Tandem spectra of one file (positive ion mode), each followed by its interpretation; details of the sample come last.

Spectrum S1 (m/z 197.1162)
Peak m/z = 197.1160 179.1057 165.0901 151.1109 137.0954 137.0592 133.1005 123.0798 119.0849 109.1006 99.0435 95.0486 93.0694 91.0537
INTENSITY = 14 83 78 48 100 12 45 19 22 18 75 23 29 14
annotation = [precursor] [C11H15O2+ loss of H2O] [C10H13O2+ loss of CH4O] [C10H15O+ loss of CH2O2] [C9H13O+ loss of C2H4O2] [C8H9O2+ loss of C3H8O] [C10H13+ loss of CH2O2 + H2O] [C8H11O+ loss of C3H6O2] [C9H11+ loss of C2H6O3] [C8H13+ loss of C3H4O3] - [C6H7O+] [C7H9+] [C7H7+]
Interpretation: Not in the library, but it fragments like Methyl jasmonate (CCC=CCC1C(=O)CCC1CC(=O)OC) offset by -28.0313 = -C2H4. Formula C11H16O3, [M+H]+. The scaffold is a hypothesis. Elutes at 6.1 min.

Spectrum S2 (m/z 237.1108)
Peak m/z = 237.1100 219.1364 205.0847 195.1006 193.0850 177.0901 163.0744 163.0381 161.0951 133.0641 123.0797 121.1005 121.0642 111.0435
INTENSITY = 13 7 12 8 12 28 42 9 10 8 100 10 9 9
annotation = [precursor] - [C12H13O3+ loss of CH4O] [C11H15O3+ loss of C2H2O] [C11H13O3+ loss of C2H4O] [C11H13O2+ loss of C2H4O2] [C10H11O2+ loss of C3H6O2] [C9H7O3+ loss of C4H10O] [C11H13O+ loss of C2H4O3] [C9H9O+] [C8H11O+] [C9H13+] [C8H9O+] [C6H7O2+]
Interpretation: Ion formula C13H17O4+; adduct and structure open. Estimated probability 1.00. Elutes at 6.1 min.

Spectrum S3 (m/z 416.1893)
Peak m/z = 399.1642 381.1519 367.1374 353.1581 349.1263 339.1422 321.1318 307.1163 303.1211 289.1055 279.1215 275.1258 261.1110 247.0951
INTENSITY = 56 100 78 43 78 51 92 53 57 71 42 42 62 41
annotation = - [C19H25O8+ loss of H2O + NH3] [C18H23O8+ loss of CH7NO] [C18H25O7+ loss of CH5NO2] [C18H21O7+ loss of CH9NO2] [C17H23O7+ loss of C2H7NO2] [C17H21O6+ loss of C2H9NO3] [C16H19O6+] [C17H19O5+] [C16H17O5+] [C15H19O5+] [C16H19O4+] - -
Interpretation: Likely formula C19H26O9 ([M+NH4]+, ion C19H30NO9+). Estimated probability 0.96. Elutes at 6.0 min.

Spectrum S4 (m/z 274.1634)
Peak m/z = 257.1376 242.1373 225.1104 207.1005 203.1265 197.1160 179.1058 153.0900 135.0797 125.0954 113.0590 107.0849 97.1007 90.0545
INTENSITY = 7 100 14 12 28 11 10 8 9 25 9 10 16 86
annotation = [C13H21O5+ loss of NH3] [C12H20NO4+ loss of CH4O] [C12H17O4+ loss of CH7NO] [C12H15O3+ loss of CH9NO2] [C10H19O4+ loss of C3H5NO] [C11H17O3+ loss of C2H7NO2] [C11H15O2+ loss of C2H9NO3] [C9H13O2+] [C9H11O+] [C8H13O+] [C6H9O2+] [C8H11+] [C7H13+] [C3H8NO2+]
Interpretation: Ion formula C13H24NO5+; adduct and structure open. Estimated probability 1.00. Elutes at 6.1 min.

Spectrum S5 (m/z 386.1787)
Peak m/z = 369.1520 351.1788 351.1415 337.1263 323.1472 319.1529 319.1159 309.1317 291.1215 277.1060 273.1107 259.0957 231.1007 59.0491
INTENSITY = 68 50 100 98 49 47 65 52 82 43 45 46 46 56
annotation = [C18H25O8+ loss of NH3] - [C18H23O7+ loss of H2O + NH3] [C17H21O7+ loss of CH7NO] [C17H23O6+ loss of CH5NO2] - [C17H19O6+ loss of CH9NO2] [C16H21O6+ loss of C2H7NO2] [C16H19O5+ loss of C2H9NO3] [C15H17O5+] [C16H17O4+] [C15H15O4+] - [C3H7O+]
Interpretation: Likely formula C18H24O8 ([M+NH4]+, ion C18H28NO8+). Estimated probability 0.97. Elutes at 6.0 min.

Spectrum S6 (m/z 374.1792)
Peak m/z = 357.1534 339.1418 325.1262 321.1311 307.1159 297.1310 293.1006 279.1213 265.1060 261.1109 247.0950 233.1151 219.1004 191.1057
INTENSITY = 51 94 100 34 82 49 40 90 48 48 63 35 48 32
annotation = [C17H25O8+ loss of NH3] [C17H23O7+ loss of H2O + NH3] [C16H21O7+ loss of CH7NO] [C17H21O6+ loss of 2 H2O + NH3] [C16H19O6+ loss of CH9NO2] [C15H21O6+ loss of C2H7NO2] [C15H17O6+ loss of C2H11NO2] [C15H19O5+ loss of C2H9NO3] [C14H17O5+] [C15H17O4+] [C14H15O4+] [C14H17O3+] - [C12H15O2+]
Interpretation: Likely formula C17H24O8 ([M+NH4]+, ion C17H28NO8+). Estimated probability 0.98. Elutes at 6.1 min.

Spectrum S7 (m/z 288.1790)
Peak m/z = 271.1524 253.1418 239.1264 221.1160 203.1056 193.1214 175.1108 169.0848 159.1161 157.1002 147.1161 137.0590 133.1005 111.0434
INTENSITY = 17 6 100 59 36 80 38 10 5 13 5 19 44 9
annotation = [C14H23O5+ loss of NH3] [C14H21O4+ loss of H2O + NH3] [C13H19O4+ loss of CH7NO] [C13H17O3+ loss of CH9NO2] [C13H15O2+ loss of CH11NO3] [C12H17O2+ loss of C2H9NO3] [C12H15O+] [C9H13O3+] [C12H15+] [C12H13+] [C11H15+] [C8H9O2+] [C10H13+] [C6H7O2+]
Interpretation: Ion formula C14H26NO5+; adduct and structure open. Estimated probability 1.00. Elutes at 6.1 min.

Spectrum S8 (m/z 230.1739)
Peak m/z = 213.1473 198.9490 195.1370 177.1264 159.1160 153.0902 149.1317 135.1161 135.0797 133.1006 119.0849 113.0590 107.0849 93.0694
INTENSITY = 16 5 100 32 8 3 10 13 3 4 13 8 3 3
annotation = [C12H21O3+ loss of NH3] - [C12H19O2+ loss of H2O + NH3] [C12H17O+ loss of 2 H2O + NH3] - - [C11H17+ loss of CH7NO3] [C10H15+ loss of C2H9NO3] [C9H11O+ loss of C3H13NO2] - [C9H11+] [C6H9O2+] [C8H11+] [C7H9+]
Interpretation: Level 3: related to the [M+NH4]+ ion of 2-((1S)-1-Hydroxypentyl)-4-methoxy-2,3-dihydropyran-6-one, CCCCC(O)C1CC(OC)=CC(=O)O1, with +CH2 -O (-1.9793 Da). So [M+NH4]+ of C12H20O3. The scaffold is a hypothesis. Elutes at 6.1 min.

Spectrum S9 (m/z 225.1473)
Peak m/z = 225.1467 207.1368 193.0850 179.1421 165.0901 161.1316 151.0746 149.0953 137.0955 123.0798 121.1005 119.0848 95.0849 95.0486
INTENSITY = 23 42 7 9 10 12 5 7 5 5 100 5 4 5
annotation = [precursor] [C13H19O2+ loss of H2O] - [C12H19O+ loss of CH2O2] [C10H13O2+ loss of C3H8O] [C12H17+ loss of CH2O2 + H2O] [C9H11O2+ loss of C4H10O] [C10H13O+ loss of C3H8O2] [C9H13O+ loss of C4H8O2] [C8H11O+] [C9H13+] [C9H11+] [C7H11+] [C6H7O+]
Interpretation: Likely formula C13H20O3 ([M+H]+, ion C13H21O3+). Estimated probability 0.93. Elutes at 6.1 min.

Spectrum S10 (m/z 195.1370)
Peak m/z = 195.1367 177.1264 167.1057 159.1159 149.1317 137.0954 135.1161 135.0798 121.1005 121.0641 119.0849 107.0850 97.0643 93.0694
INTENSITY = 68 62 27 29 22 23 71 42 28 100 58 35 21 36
annotation = [precursor] [C12H17O+ loss of H2O] [C10H15O2+ loss of C2H4] [C12H15+ loss of 2 H2O] [C11H17+ loss of CH2O2] [C9H13O+ loss of C3H6O] [C10H15+ loss of C2H4O2] [C9H11O+ loss of C3H8O] [C9H13+ loss of C3H6O2] [C8H9O+ loss of C4H10O] [C9H11+ loss of C3H8O2] [C8H11+ loss of C4H8O2] [C6H9O+ loss of C6H10O] [C7H9+]
Interpretation: Ion formula C12H19O2+; adduct and structure open. Estimated probability 1.00. Elutes at 6.1 min.

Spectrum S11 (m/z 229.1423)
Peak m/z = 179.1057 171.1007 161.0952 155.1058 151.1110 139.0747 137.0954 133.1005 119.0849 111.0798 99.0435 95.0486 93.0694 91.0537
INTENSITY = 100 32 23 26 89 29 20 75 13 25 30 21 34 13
annotation = [C11H15O2+ loss of CH6O2] [C9H15O3+ loss of C3H6O] [C11H13O+ loss of CH8O3] [C9H15O2+ loss of C3H6O2] [C10H15O+ loss of C2H6O3] [C8H11O2+ loss of C4H10O2] [C9H13O+ loss of C3H8O3] [C10H13+ loss of C2H8O4] [C9H11+] [C7H11O+] [C5H7O2+] [C6H7O+] [C7H9+] [C7H7+]
Interpretation: Likely formula C12H20O4 ([M+H]+, ion C12H21O4+). Estimated probability 0.99. Elutes at 6.0 min.

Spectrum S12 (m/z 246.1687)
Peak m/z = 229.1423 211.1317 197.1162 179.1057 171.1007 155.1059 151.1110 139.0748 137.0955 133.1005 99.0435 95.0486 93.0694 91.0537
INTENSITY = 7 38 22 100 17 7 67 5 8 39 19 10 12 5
annotation = [C12H21O4+ loss of NH3] [C12H19O3+ loss of H2O + NH3] [C11H17O3+ loss of CH7NO] [C11H15O2+ loss of CH9NO2] [C9H15O3+ loss of C3H9NO] [C9H15O2+ loss of C3H9NO2] [C10H15O+ loss of C2H9NO3] - [C9H13O+] [C10H13+] [C5H7O2+] [C6H7O+] [C7H9+] [C7H7+]
Interpretation: Ion formula C12H24NO4+; adduct and structure open. Estimated probability 1.00. Elutes at 6.0 min.

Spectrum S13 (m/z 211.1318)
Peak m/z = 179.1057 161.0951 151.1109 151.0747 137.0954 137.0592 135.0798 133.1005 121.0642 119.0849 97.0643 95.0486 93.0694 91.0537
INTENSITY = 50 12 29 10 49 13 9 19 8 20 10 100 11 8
annotation = [C11H15O2+ loss of CH4O] [C11H13O+ loss of CH6O2] [C10H15O+ loss of C2H4O2] [C9H11O2+ loss of C3H8O] [C9H13O+ loss of C3H6O2] [C8H9O2+ loss of C4H10O] [C9H11O+ loss of C3H8O2] [C10H13+ loss of C2H6O3] - [C9H11+ loss of C3H8O3] [C6H9O+] [C6H7O+] [C7H9+] [C7H7+]
Interpretation: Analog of Methyl jasmonate (CCC=CCC1C(=O)CCC1CC(=O)OC); mass difference -14.0157, -CH2. That gives C12H18O3 ([M+H]+). Most simply one CH2 fewer (demethylated form or lower homolog), position undetermined. The link is tentative. May be an in-source fragment of S12. Elutes at 6.0 min.

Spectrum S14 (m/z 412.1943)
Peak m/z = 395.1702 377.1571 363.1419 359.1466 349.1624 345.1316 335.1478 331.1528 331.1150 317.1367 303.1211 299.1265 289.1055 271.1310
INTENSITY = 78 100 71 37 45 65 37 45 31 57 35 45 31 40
annotation = - [C20H25O7+ loss of H2O + NH3] [C19H23O7+ loss of CH7NO] [C20H23O6+ loss of 2 H2O + NH3] [C19H25O6+ loss of CH5NO2] [C19H21O6+ loss of CH9NO2] [C18H23O6+ loss of C2H7NO2] [C19H23O5+ loss of CH7NO3] [C18H19O6+ loss of C2H11NO2] [C18H21O5+ loss of C2H9NO3] [C17H19O5+] [C18H19O4+] - [C17H19O3+]
Interpretation: Likely formula C20H26O8 ([M+NH4]+, ion C20H30NO8+). Estimated probability 0.97. Elutes at 6.0 min.

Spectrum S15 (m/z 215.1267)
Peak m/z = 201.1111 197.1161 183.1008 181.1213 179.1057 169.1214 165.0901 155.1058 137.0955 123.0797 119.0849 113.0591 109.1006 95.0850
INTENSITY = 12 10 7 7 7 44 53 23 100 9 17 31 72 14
annotation = [C10H17O4+ loss of CH2] [C11H17O3+ loss of H2O] [C10H15O3+ loss of CH4O] - [C11H15O2+ loss of 2 H2O] [C10H17O2+ loss of CH2O2] [C10H13O2+ loss of CH6O2] [C9H15O2+ loss of C2H4O2] [C9H13O+ loss of C2H6O3] [C8H11O+ loss of C3H8O3] [C9H11+ loss of C2H8O4] [C6H9O2+] [C8H13+] [C7H11+]
Interpretation: Ion formula C11H19O4+; adduct and structure open. Estimated probability 1.00. Elutes at 6.0 min.

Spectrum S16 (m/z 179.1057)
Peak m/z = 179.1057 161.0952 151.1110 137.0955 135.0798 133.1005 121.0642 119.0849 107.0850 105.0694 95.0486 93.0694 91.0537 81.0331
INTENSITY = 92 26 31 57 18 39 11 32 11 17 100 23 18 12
annotation = [precursor] [C11H13O+ loss of H2O] [C10H15O+ loss of CO] [C9H13O+ loss of C2H2O] [C9H11O+ loss of C2H4O] [C10H13+ loss of CH2O2] [C8H9O+ loss of C3H6O] [C9H11+ loss of C2H4O2] [C8H11+ loss of C3H4O2] [C8H9+ loss of C3H6O2] [C6H7O+ loss of C5H8O] [C7H9+ loss of C4H6O2] [C7H7+ loss of C4H8O2] [C5H5O+ loss of C6H10O]
Interpretation: Ion formula C11H15O2+; adduct and structure open. Estimated probability 1.00. Elutes at 6.0 min.

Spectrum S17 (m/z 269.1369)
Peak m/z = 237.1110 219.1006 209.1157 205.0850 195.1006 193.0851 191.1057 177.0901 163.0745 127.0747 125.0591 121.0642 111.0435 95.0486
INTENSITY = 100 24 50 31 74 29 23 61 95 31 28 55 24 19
annotation = [C13H17O4+ loss of CH4O] [C13H15O3+ loss of CH6O2] [C12H17O3+ loss of C2H4O2] [C12H13O3+ loss of C2H8O2] [C11H15O3+ loss of C3H6O2] [C11H13O3+ loss of C3H8O2] [C12H15O2+ loss of C2H6O3] [C11H13O2+ loss of C3H8O3] [C10H11O2+] [C7H11O2+] [C7H9O2+] [C8H9O+] [C6H7O2+] [C6H7O+]
Interpretation: Ion formula C14H21O5+; adduct and structure open. Estimated probability 1.00. Elutes at 6.1 min.

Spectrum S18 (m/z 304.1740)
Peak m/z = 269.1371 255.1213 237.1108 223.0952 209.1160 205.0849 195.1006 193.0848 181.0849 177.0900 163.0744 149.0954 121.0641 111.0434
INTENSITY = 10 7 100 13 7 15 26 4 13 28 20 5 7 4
annotation = [C14H21O5+ loss of H2O + NH3] [C13H19O5+ loss of CH7NO] [C13H17O4+ loss of CH9NO2] [C12H15O4+ loss of C2H11NO2] [C12H17O3+ loss of C2H9NO3] [C12H13O3+ loss of C2H13NO3] [C11H15O3+] [C11H13O3+] - [C11H13O2+] [C10H11O2+] [C10H13O+] [C8H9O+] -
Interpretation: Likely formula C14H22O6 ([M+NH4]+, ion C14H26NO6+). Estimated probability 0.99. Elutes at 6.1 min.

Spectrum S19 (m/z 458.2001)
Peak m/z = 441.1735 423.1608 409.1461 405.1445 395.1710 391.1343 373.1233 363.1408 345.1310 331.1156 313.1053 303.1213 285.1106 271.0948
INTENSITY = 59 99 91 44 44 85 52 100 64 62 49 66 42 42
annotation = [C21H29O10+ loss of NH3] - [C20H25O9+ loss of CH7NO] - - - - [C19H23O7+ loss of C2H9NO3] [C19H21O6+] [C18H19O6+] [C18H17O5+] - - -
Interpretation: Likely formula C21H28O10 ([M+NH4]+, ion C21H32NO10+). Estimated probability 0.95. Elutes at 6.1 min.

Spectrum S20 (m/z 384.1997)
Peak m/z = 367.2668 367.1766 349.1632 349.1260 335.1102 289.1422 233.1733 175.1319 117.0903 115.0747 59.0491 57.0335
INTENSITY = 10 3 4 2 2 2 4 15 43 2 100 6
annotation = - - - - - - [C12H25O4+] [C9H19O3+] [C6H13O2+] - [C3H7O+] [C3H5O+]
Interpretation: Likely formula C19H26O7 ([M+NH4]+, ion C19H30NO7+). Estimated probability 0.91. Elutes at 6.1 min.

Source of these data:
Source given for the study: environmental samples
Study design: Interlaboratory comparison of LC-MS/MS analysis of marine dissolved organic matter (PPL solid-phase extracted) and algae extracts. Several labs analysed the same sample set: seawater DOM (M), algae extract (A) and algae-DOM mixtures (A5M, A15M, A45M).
Sample metadata: method: laboratory 30; extract: PPL solid-phase extraction; material: algae extract 5% in marine DOM
Dataset: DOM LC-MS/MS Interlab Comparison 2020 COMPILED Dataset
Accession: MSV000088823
